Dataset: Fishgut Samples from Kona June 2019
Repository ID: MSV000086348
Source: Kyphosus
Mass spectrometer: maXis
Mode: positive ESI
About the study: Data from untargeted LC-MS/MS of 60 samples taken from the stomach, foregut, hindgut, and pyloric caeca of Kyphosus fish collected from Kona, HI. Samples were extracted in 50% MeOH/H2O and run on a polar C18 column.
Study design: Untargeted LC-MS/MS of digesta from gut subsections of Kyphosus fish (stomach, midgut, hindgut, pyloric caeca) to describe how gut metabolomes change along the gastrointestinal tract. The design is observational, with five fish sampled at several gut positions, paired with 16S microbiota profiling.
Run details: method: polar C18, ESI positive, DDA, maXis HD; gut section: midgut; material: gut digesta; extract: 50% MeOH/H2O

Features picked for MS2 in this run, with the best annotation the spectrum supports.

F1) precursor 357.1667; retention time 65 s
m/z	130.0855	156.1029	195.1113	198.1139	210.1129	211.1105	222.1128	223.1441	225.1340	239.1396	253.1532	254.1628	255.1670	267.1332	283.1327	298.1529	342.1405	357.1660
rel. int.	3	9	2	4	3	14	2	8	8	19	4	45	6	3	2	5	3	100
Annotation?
Not annotated.

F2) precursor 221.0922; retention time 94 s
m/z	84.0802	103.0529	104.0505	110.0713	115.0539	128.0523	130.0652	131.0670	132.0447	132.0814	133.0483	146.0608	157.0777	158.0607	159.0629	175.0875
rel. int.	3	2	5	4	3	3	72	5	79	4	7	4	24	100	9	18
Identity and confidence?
Likely formula C11H12N2O3 ([M+H]+, ion C11H13N2O3+). Class: Indoles and derivatives.
Assigned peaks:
  m/z 104.0505 C7H6N+
  m/z 130.0652 C9H8N+ loss of C2H5NO3
  m/z 132.0447 C8H6NO+ loss of C3H7NO2
  m/z 146.0608 C9H8NO+ loss of C2H5NO2
  m/z 158.0607 C10H8NO+ loss of CH5NO2
  m/z 175.0875 C10H11N2O+ loss of CH2O2
Structure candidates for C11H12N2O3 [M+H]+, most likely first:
  Oxindolylalanine, NC(CC1C(=O)Nc2ccccc21)C(=O)O: 22%
  2-amino-3-(3-hydroxyindol-3-yl)propanoic acid, NC(CC1(O)C=Nc2ccccc21)C(=O)O: 5%
  2-(3-amino-2-oxo-3,4-dihydro-1H-quinolin-4-yl)acetic acid, NC1C(=O)Nc2ccccc2C1CC(=O)O: 4%
  NC1CC2(O)C(O)c3ccccc3N2C1=O (in silico): 3%
  something else: 66%

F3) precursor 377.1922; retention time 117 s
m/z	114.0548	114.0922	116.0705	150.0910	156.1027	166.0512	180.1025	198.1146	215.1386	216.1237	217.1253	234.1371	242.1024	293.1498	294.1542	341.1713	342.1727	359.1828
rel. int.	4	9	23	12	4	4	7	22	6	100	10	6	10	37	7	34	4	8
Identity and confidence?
Likely formula C16H28N2O8 ([M+H]+, ion C16H29N2O8+). Class: Carboxylic acids and derivatives.
Assigned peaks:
  m/z 114.0922 C6H12NO+
  m/z 116.0705 C5H10NO2+
  m/z 150.0910 C9H12NO+
  m/z 156.1027 C8H14NO2+
  m/z 166.0512 C8H8NO3+
  m/z 180.1025 C10H14NO2+
  m/z 215.1386 C10H19N2O3+
  m/z 216.1237 C10H18NO4+
  m/z 242.1024 C11H16NO5+
  m/z 293.1498 C15H21N2O4+ loss of CH8O4
  m/z 341.1713 C16H25N2O6+ loss of 2 H2O
  m/z 359.1828 C16H27N2O7+ loss of H2O
Structure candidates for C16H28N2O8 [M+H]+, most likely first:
  CC(C)C(NCC(=O)C(O)C(O)C(O)CO)C(=O)N1CCCC1C(=O)O (in silico): 14%
  something else: 86%

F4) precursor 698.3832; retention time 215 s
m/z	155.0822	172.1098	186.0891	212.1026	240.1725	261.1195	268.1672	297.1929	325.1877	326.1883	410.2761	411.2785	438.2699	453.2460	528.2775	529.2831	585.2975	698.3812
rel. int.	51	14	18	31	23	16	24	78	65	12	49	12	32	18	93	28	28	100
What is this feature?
No annotation.

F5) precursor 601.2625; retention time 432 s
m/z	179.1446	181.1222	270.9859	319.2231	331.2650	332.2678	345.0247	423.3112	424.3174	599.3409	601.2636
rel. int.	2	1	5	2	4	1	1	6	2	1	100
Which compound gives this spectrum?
No annotation.

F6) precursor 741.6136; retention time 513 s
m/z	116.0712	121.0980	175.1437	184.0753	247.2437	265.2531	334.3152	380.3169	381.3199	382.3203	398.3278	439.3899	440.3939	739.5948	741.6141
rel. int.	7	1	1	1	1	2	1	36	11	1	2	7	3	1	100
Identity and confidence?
Unknown.

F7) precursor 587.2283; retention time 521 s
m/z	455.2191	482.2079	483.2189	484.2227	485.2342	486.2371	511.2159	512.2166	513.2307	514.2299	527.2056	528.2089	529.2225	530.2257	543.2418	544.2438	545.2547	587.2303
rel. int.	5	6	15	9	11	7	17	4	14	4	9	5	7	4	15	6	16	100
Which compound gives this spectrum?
Unknown.

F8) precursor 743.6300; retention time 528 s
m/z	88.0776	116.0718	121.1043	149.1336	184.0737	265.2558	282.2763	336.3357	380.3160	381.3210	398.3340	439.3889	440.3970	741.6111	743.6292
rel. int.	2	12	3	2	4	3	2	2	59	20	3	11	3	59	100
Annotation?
No confident match or formula.

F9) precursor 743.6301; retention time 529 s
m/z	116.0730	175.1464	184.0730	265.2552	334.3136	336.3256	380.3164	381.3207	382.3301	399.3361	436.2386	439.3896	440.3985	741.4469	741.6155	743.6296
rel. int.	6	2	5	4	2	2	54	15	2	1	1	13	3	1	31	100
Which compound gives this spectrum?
Unknown.

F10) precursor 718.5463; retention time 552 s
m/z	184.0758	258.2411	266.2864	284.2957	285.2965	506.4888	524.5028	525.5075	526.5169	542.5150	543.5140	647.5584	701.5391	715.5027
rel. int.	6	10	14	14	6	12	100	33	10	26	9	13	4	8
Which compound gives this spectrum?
No annotation.
